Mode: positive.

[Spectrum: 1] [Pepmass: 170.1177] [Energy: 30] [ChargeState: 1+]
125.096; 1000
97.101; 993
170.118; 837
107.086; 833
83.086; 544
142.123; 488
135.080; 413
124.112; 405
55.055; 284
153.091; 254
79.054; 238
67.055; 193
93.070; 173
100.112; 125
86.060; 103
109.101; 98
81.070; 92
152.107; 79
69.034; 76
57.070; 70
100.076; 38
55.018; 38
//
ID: Composition C9H16NO2+; not identified further. Confidence 1.00. Observed at 14.5 min.
Peak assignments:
  55.055 C4H7+
  57.070 C4H9+
  67.055 C5H7+
  69.034 C4H5O+
  79.054 C6H7+ (C3H9NO2 lost)
  81.070 C6H9+ (C3H7NO2 lost)
  83.086 C6H11+ (C3H5NO2 lost)
  86.060 C4H8NO+ (C5H8O lost)
  93.070 C7H9+ (C2H7NO2 lost)
  97.101 C7H13+ (C2H3NO2 lost)
  100.112 C6H14N+ (C3H2O2 lost)
  107.086 C8H11+ (CH5NO2 lost)
  109.101 C8H13+ (CH3NO2 lost)
  124.112 C8H14N+ (CH2O2 lost)
  125.096 C8H13O+ (CH3NO lost)
  135.080 C9H11O+ (H2O + NH3 lost)
  142.123 C8H16NO+ (CO lost)
  152.107 C9H14NO+ (H2O lost)
  153.091 C9H13O2+ (NH3 lost)
  170.118 C9H16NO2+ (precursor)

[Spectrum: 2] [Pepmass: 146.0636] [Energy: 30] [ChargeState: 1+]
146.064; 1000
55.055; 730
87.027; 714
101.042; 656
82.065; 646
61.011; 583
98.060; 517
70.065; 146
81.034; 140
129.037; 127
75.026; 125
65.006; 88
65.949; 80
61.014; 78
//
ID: Composition C6H12NOS+; not identified further. Confidence 1.00. Observed at 14.4 min.
Peak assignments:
  55.055 C4H7+ (C2H5NOS lost)
  61.011 C2H5S+ (C4H7NO lost)
  65.006 CH5OS+ (C5H7N lost)
  70.065 C4H8N+ (C2H4OS lost)
  75.026 C3H7S+ (C3H5NO lost)
  81.034 C5H5O+ (CH7NS lost)
  82.065 C5H8N+ (CH4OS lost)
  87.027 C4H7S+ (C2H5NO lost)
  98.060 C5H8NO+ (CH4S lost)
  101.042 C5H9S+ (CH3NO lost)
  129.037 C6H9OS+ (NH3 lost)
  146.064 C6H12NOS+ (precursor)

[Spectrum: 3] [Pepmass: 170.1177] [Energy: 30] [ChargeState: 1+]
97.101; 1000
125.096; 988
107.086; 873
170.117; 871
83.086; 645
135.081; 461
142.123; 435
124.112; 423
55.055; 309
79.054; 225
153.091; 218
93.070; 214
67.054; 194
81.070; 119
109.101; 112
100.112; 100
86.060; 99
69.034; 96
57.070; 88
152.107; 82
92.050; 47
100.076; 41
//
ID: Composition C9H16NO2+; not identified further. Confidence 1.00. Observed at 14.2 min.
Peak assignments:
  55.055 C4H7+
  57.070 C4H9+
  67.054 C5H7+
  69.034 C4H5O+
  79.054 C6H7+ (C3H9NO2 lost)
  81.070 C6H9+ (C3H7NO2 lost)
  83.086 C6H11+ (C3H5NO2 lost)
  86.060 C4H8NO+ (C5H8O lost)
  92.050 C6H6N+ (C3H10O2 lost)
  93.070 C7H9+ (C2H7NO2 lost)
  97.101 C7H13+ (C2H3NO2 lost)
  100.076 C5H10NO+ (C4H6O lost)
  100.112 C6H14N+ (C3H2O2 lost)
  107.086 C8H11+ (CH5NO2 lost)
  109.101 C8H13+ (CH3NO2 lost)
  124.112 C8H14N+ (CH2O2 lost)
  125.096 C8H13O+ (CH3NO lost)
  135.081 C9H11O+ (H2O + NH3 lost)
  142.123 C8H16NO+ (CO lost)
  152.107 C9H14NO+ (H2O lost)
  153.091 C9H13O2+ (NH3 lost)
  170.117 C9H16NO2+ (precursor)

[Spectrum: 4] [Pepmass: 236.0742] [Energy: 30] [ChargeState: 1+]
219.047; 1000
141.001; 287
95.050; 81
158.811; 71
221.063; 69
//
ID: Best structure, with high confidence: Diphenylsulfone, O=S(=O)(c1ccccc1)c1ccccc1 (C12H10O2S, [M+NH4]+). Confidence 0.95. Observed at 14.3 min.
Peak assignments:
  95.050 C6H7O+
  141.001 C6H5O2S+ (piece *S(=O)(=O)c1ccccc1)
  219.047 C12H11O2S+ (NH3 lost)
Chance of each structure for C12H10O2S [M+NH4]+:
  Diphenylsulfone, O=S(=O)(c1ccccc1)c1ccccc1, p=0.95
  none of these, p=0.05

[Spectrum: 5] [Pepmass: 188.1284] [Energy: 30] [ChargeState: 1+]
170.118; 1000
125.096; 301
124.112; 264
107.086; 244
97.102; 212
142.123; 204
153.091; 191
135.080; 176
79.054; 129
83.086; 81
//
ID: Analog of Azelaic acid (O=C(O)CCCCCCCC(=O)O); mass difference -0.9840, +HN -O. Formula C9H17NO3, [M+H]+. The scaffold is a hypothesis. Observed at 14.3 min.
Peak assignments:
  79.054 C6H7+
  83.086 C6H11+
  97.102 C7H13+ (C2H5NO3 lost)
  107.086 C8H11+ (CH7NO3 lost)
  124.112 C8H14N+ (CH2O2 + H2O lost)
  125.096 C8H13O+ (CH5NO2 lost)
  135.080 C9H11O+ (2 H2O + NH3 lost)
  142.123 C8H16NO+ (CH2O2 lost)
  153.091 C9H13O2+ (H2O + NH3 lost)
  170.118 C9H16NO2+ (H2O lost)

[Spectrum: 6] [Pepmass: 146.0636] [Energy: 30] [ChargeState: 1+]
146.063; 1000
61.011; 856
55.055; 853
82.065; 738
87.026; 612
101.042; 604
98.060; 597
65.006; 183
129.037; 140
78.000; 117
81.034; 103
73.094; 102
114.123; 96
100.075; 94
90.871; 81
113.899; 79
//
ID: Composition C6H12NOS+; not identified further. Class: Sulfoxides. Confidence 1.00. Observed at 14.4 min.
Peak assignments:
  55.055 C4H7+ (C2H5NOS lost)
  61.011 C2H5S+ (C4H7NO lost)
  65.006 CH5OS+ (C5H7N lost)
  81.034 C5H5O+ (CH7NS lost)
  82.065 C5H8N+ (CH4OS lost)
  87.026 C4H7S+ (C2H5NO lost)
  98.060 C5H8NO+ (CH4S lost)
  100.075 C5H10NO+ (CH2S lost)
  101.042 C5H9S+ (CH3NO lost)
  129.037 C6H9OS+ (NH3 lost)
  146.063 C6H12NOS+ (precursor)

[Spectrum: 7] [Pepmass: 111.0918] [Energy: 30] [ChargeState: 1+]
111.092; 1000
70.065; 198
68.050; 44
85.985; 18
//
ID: Composition C6H11N2+; not identified further. Confidence 0.99. Observed at 14.4 min.
Peak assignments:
  68.050 C4H6N+ (C2H5N lost)
  70.065 C4H8N+ (C2H3N lost)
  111.092 C6H11N2+ (precursor)

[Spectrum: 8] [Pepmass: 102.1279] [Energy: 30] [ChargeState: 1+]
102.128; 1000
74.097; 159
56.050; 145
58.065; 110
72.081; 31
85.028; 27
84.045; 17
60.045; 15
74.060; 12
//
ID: Ion C6H16N+, likely [M+H]+ of C6H15N; structure open. Class: Organonitrogen compounds. Confidence 0.98. Observed at 14.5 min.
Peak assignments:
  58.065 C3H8N+ (C3H8 lost)
  72.081 C4H10N+ (C2H6 lost)
  74.097 C4H12N+ (C2H4 lost)
  102.128 C6H16N+ (precursor)
Chance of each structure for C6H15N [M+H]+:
  Triethylamine, CCN(CC)CC, p=0.41
  none of these, p=0.59

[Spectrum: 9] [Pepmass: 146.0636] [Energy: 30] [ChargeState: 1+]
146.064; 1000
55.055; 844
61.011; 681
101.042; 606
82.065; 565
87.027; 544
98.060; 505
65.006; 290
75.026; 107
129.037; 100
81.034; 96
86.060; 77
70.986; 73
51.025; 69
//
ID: Composition C6H12NOS+; not identified further. Confidence 1.00. Observed at 14.5 min.
Peak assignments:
  55.055 C4H7+ (C2H5NOS lost)
  61.011 C2H5S+ (C4H7NO lost)
  65.006 CH5OS+ (C5H7N lost)
  75.026 C3H7S+ (C3H5NO lost)
  81.034 C5H5O+ (CH7NS lost)
  82.065 C5H8N+ (CH4OS lost)
  86.060 C4H8NO+ (C2H4S lost)
  87.027 C4H7S+ (C2H5NO lost)
  98.060 C5H8NO+ (CH4S lost)
  101.042 C5H9S+ (CH3NO lost)
  129.037 C6H9OS+ (NH3 lost)
  146.064 C6H12NOS+ (precursor)

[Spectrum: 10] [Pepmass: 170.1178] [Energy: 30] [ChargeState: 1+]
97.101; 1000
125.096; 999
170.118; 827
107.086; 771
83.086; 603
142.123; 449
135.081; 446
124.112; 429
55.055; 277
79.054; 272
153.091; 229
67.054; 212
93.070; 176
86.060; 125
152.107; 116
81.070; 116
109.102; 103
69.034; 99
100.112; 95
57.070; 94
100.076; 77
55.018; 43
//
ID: Composition C9H16NO2+; not identified further. Confidence 1.00. Observed at 14.4 min.
Peak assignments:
  55.018 C3H3O+
  55.055 C4H7+
  57.070 C4H9+
  67.054 C5H7+
  69.034 C4H5O+
  79.054 C6H7+ (C3H9NO2 lost)
  81.070 C6H9+ (C3H7NO2 lost)
  83.086 C6H11+ (C3H5NO2 lost)
  86.060 C4H8NO+ (C5H8O lost)
  93.070 C7H9+ (C2H7NO2 lost)
  97.101 C7H13+ (C2H3NO2 lost)
  100.076 C5H10NO+ (C4H6O lost)
  100.112 C6H14N+ (C3H2O2 lost)
  107.086 C8H11+ (CH5NO2 lost)
  109.102 C8H13+ (CH3NO2 lost)
  124.112 C8H14N+ (CH2O2 lost)
  125.096 C8H13O+ (CH3NO lost)
  135.081 C9H11O+ (H2O + NH3 lost)
  142.123 C8H16NO+ (CO lost)
  152.107 C9H14NO+ (H2O lost)
  153.091 C9H13O2+ (NH3 lost)
  170.118 C9H16NO2+ (precursor)

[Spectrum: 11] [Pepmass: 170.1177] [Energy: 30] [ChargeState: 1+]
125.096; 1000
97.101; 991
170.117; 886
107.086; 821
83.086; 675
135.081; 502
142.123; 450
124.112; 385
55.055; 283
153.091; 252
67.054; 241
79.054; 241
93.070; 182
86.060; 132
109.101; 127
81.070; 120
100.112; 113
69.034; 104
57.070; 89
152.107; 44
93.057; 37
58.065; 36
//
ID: Composition C9H16NO2+; not identified further. Confidence 1.00. Observed at 14.4 min.
Peak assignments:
  55.055 C4H7+
  57.070 C4H9+
  67.054 C5H7+
  69.034 C4H5O+
  79.054 C6H7+ (C3H9NO2 lost)
  81.070 C6H9+ (C3H7NO2 lost)
  83.086 C6H11+ (C3H5NO2 lost)
  86.060 C4H8NO+ (C5H8O lost)
  93.070 C7H9+ (C2H7NO2 lost)
  97.101 C7H13+ (C2H3NO2 lost)
  100.112 C6H14N+ (C3H2O2 lost)
  107.086 C8H11+ (CH5NO2 lost)
  109.101 C8H13+ (CH3NO2 lost)
  124.112 C8H14N+ (CH2O2 lost)
  125.096 C8H13O+ (CH3NO lost)
  135.081 C9H11O+ (H2O + NH3 lost)
  142.123 C8H16NO+ (CO lost)
  152.107 C9H14NO+ (H2O lost)
  153.091 C9H13O2+ (NH3 lost)
  170.117 C9H16NO2+ (precursor)

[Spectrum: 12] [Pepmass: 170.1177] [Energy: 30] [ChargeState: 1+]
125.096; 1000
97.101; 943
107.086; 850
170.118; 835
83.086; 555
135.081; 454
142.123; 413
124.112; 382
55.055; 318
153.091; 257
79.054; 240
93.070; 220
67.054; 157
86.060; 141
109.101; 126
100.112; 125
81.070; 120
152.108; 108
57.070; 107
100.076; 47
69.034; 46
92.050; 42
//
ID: Composition C9H16NO2+; not identified further. Confidence 1.00. Observed at 14.3 min.
Peak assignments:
  55.055 C4H7+
  57.070 C4H9+
  67.054 C5H7+
  69.034 C4H5O+
  79.054 C6H7+ (C3H9NO2 lost)
  81.070 C6H9+ (C3H7NO2 lost)
  83.086 C6H11+ (C3H5NO2 lost)
  86.060 C4H8NO+ (C5H8O lost)
  92.050 C6H6N+ (C3H10O2 lost)
  93.070 C7H9+ (C2H7NO2 lost)
  97.101 C7H13+ (C2H3NO2 lost)
  100.076 C5H10NO+ (C4H6O lost)
  100.112 C6H14N+ (C3H2O2 lost)
  107.086 C8H11+ (CH5NO2 lost)
  109.101 C8H13+ (CH3NO2 lost)
  124.112 C8H14N+ (CH2O2 lost)
  125.096 C8H13O+ (CH3NO lost)
  135.081 C9H11O+ (H2O + NH3 lost)
  142.123 C8H16NO+ (CO lost)
  152.108 C9H14NO+ (H2O lost)
  153.091 C9H13O2+ (NH3 lost)
  170.118 C9H16NO2+ (precursor)

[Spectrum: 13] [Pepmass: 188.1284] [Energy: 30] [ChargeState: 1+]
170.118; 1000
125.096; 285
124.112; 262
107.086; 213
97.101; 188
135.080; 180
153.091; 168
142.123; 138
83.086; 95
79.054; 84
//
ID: Composition C9H18NO3+; not identified further. Confidence 1.00. Observed at 14.4 min.
Peak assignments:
  79.054 C6H7+
  83.086 C6H11+
  97.101 C7H13+ (C2H5NO3 lost)
  107.086 C8H11+ (CH7NO3 lost)
  124.112 C8H14N+ (CH2O2 + H2O lost)
  125.096 C8H13O+ (CH5NO2 lost)
  135.080 C9H11O+ (2 H2O + NH3 lost)
  142.123 C8H16NO+ (CH2O2 lost)
  153.091 C9H13O2+ (H2O + NH3 lost)
  170.118 C9H16NO2+ (H2O lost)

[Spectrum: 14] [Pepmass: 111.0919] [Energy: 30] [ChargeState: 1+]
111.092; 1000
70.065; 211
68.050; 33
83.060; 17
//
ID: Composition C6H11N2+; not identified further. Confidence 1.00. Observed at 14.4 min.
Peak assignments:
  68.050 C4H6N+ (C2H5N lost)
  70.065 C4H8N+ (C2H3N lost)
  83.060 C4H7N2+ (C2H4 lost)
  111.092 C6H11N2+ (precursor)

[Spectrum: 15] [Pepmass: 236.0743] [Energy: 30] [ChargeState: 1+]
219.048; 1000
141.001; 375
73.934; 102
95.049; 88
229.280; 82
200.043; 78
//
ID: Best structure, with high confidence: Diphenylsulfone, O=S(=O)(c1ccccc1)c1ccccc1 (C12H10O2S, [M+NH4]+). Class: Benzene and substituted derivatives. Confidence 0.94. Observed at 14.3 min.
Peak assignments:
  95.049 C6H7O+
  141.001 C6H5O2S+ (piece *S(=O)(=O)c1ccccc1)
  219.048 C12H11O2S+ (NH3 lost)
Chance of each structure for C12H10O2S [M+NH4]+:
  Diphenylsulfone, O=S(=O)(c1ccccc1)c1ccccc1, p=0.94
  none of these, p=0.06

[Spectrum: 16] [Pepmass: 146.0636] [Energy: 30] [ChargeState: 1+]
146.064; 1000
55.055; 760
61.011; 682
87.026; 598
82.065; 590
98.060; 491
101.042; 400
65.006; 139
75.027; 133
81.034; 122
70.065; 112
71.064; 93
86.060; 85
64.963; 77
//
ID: Composition C6H12NOS+; not identified further. Confidence 1.00. Observed at 14.2 min.
Peak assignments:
  55.055 C4H7+ (C2H5NOS lost)
  61.011 C2H5S+ (C4H7NO lost)
  65.006 CH5OS+ (C5H7N lost)
  70.065 C4H8N+ (C2H4OS lost)
  75.027 C3H7S+ (C3H5NO lost)
  81.034 C5H5O+ (CH7NS lost)
  82.065 C5H8N+ (CH4OS lost)
  86.060 C4H8NO+ (C2H4S lost)
  87.026 C4H7S+ (C2H5NO lost)
  98.060 C5H8NO+ (CH4S lost)
  101.042 C5H9S+ (CH3NO lost)
  146.064 C6H12NOS+ (precursor)

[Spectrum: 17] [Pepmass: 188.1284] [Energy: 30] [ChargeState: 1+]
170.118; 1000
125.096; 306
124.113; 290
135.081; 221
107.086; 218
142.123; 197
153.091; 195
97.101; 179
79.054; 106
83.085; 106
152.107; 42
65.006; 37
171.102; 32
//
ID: Composition C9H18NO3+; not identified further. Confidence 1.00. Observed at 14.3 min.
Peak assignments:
  79.054 C6H7+
  83.085 C6H11+
  97.101 C7H13+ (C2H5NO3 lost)
  107.086 C8H11+ (CH7NO3 lost)
  124.113 C8H14N+ (CH2O2 + H2O lost)
  125.096 C8H13O+ (CH5NO2 lost)
  135.081 C9H11O+ (2 H2O + NH3 lost)
  142.123 C8H16NO+ (CH2O2 lost)
  152.107 C9H14NO+ (2 H2O lost)
  153.091 C9H13O2+ (H2O + NH3 lost)
  170.118 C9H16NO2+ (H2O lost)

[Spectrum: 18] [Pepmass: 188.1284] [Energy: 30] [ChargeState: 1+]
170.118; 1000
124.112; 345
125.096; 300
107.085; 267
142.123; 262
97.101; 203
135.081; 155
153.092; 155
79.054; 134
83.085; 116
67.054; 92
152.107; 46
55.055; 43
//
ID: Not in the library, but it fragments like Azelaic acid (O=C(O)CCCCCCCC(=O)O) offset by -0.9840 = +HN -O. Ion C9H18NO3+, neutral C9H17NO3. The formula is firmer than the structure. Observed at 14.4 min.
Peak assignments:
  55.055 C4H7+
  67.054 C5H7+
  79.054 C6H7+
  83.085 C6H11+
  97.101 C7H13+ (C2H5NO3 lost)
  107.085 C8H11+ (CH7NO3 lost)
  124.112 C8H14N+ (CH2O2 + H2O lost)
  125.096 C8H13O+ (CH5NO2 lost)
  135.081 C9H11O+ (2 H2O + NH3 lost)
  142.123 C8H16NO+ (CH2O2 lost)
  152.107 C9H14NO+ (2 H2O lost)
  153.092 C9H13O2+ (H2O + NH3 lost)
  170.118 C9H16NO2+ (H2O lost)

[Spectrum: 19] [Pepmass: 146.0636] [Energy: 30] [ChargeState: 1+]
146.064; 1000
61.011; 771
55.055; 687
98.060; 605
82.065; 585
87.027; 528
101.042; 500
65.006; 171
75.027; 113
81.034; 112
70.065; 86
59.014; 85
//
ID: Composition C6H12NOS+; not identified further. Confidence 1.00. Observed at 14.2 min.
Peak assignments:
  55.055 C4H7+ (C2H5NOS lost)
  61.011 C2H5S+ (C4H7NO lost)
  65.006 CH5OS+ (C5H7N lost)
  70.065 C4H8N+ (C2H4OS lost)
  75.027 C3H7S+ (C3H5NO lost)
  81.034 C5H5O+ (CH7NS lost)
  82.065 C5H8N+ (CH4OS lost)
  87.027 C4H7S+ (C2H5NO lost)
  98.060 C5H8NO+ (CH4S lost)
  101.042 C5H9S+ (CH3NO lost)
  146.064 C6H12NOS+ (precursor)

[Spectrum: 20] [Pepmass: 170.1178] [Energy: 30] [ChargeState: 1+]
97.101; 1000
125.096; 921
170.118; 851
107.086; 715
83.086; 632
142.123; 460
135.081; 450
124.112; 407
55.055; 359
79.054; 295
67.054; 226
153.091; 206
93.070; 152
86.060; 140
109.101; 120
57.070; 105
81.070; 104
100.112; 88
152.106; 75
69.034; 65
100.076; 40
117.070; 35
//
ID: Composition C9H16NO2+; not identified further. Confidence 1.00. Observed at 14.2 min.
Peak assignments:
  55.055 C4H7+
  57.070 C4H9+
  67.054 C5H7+
  69.034 C4H5O+
  79.054 C6H7+ (C3H9NO2 lost)
  81.070 C6H9+ (C3H7NO2 lost)
  83.086 C6H11+ (C3H5NO2 lost)
  86.060 C4H8NO+ (C5H8O lost)
  93.070 C7H9+ (C2H7NO2 lost)
  97.101 C7H13+ (C2H3NO2 lost)
  100.076 C5H10NO+ (C4H6O lost)
  100.112 C6H14N+ (C3H2O2 lost)
  107.086 C8H11+ (CH5NO2 lost)
  109.101 C8H13+ (CH3NO2 lost)
  124.112 C8H14N+ (CH2O2 lost)
  125.096 C8H13O+ (CH3NO lost)
  135.081 C9H11O+ (H2O + NH3 lost)
  142.123 C8H16NO+ (CO lost)
  152.106 C9H14NO+ (H2O lost)
  153.091 C9H13O2+ (NH3 lost)
  170.118 C9H16NO2+ (precursor)

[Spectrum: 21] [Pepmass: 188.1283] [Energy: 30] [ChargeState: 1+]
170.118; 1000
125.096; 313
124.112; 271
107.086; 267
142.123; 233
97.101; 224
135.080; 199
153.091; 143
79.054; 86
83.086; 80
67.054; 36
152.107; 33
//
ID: Ion C9H18NO3+, likely [M+H]+ of C9H17NO3; structure open. Confidence 0.98. Observed at 14.2 min.
Peak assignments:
  79.054 C6H7+
  83.086 C6H11+
  97.101 C7H13+ (C2H5NO3 lost)
  107.086 C8H11+ (CH7NO3 lost)
  124.112 C8H14N+ (CH2O2 + H2O lost)
  125.096 C8H13O+ (CH5NO2 lost)
  135.080 C9H11O+ (2 H2O + NH3 lost)
  142.123 C8H16NO+ (CH2O2 lost)
  153.091 C9H13O2+ (H2O + NH3 lost)
  170.118 C9H16NO2+ (H2O lost)
Chance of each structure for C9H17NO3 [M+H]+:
  9-amino-9-oxononanoic acid, NC(=O)CCCCCCCC(=O)O, p=0.33
  8-amino-7-oxononanoic acid, CC(N)C(=O)CCCCCC(=O)O, p=0.07
  8-amino-2-methyl-8-oxooctanoic acid, CC(CCCCCC(N)=O)C(=O)O, p=0.05
  none of these, p=0.55

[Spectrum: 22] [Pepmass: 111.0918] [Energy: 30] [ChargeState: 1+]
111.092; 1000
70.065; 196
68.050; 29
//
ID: Composition C6H11N2+; not identified further. Confidence 1.00. Observed at 14.3 min.
Peak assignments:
  68.050 C4H6N+ (C2H5N lost)
  70.065 C4H8N+ (C2H3N lost)
  111.092 C6H11N2+ (precursor)

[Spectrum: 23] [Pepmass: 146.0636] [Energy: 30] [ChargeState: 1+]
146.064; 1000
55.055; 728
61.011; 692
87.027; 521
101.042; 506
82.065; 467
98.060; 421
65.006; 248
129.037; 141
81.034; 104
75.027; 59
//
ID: Composition C6H12NOS+; not identified further. Confidence 1.00. Observed at 14.3 min.
Peak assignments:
  55.055 C4H7+ (C2H5NOS lost)
  61.011 C2H5S+ (C4H7NO lost)
  65.006 CH5OS+ (C5H7N lost)
  75.027 C3H7S+ (C3H5NO lost)
  81.034 C5H5O+ (CH7NS lost)
  82.065 C5H8N+ (CH4OS lost)
  87.027 C4H7S+ (C2H5NO lost)
  98.060 C5H8NO+ (CH4S lost)
  101.042 C5H9S+ (CH3NO lost)
  129.037 C6H9OS+ (NH3 lost)
  146.064 C6H12NOS+ (precursor)

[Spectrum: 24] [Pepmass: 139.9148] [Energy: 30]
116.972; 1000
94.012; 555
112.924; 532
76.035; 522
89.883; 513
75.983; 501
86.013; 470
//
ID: Unknown. Observed at 14.5 min.

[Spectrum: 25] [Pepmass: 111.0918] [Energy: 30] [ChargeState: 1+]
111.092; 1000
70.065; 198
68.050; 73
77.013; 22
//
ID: Composition C6H11N2+; not identified further. Confidence 0.99. Observed at 14.2 min.
Peak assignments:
  68.050 C4H6N+ (C2H5N lost)
  70.065 C4H8N+ (C2H3N lost)
  111.092 C6H11N2+ (precursor)

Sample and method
Organism: Arabidopsis thaliana
Instrument: Thermo Q Exactive HF hybrid Orbitrap
Method: HILIC amide, positive mode
Material: plant tissue
Title: Arabidopsis Nit1 knockout metabolomics
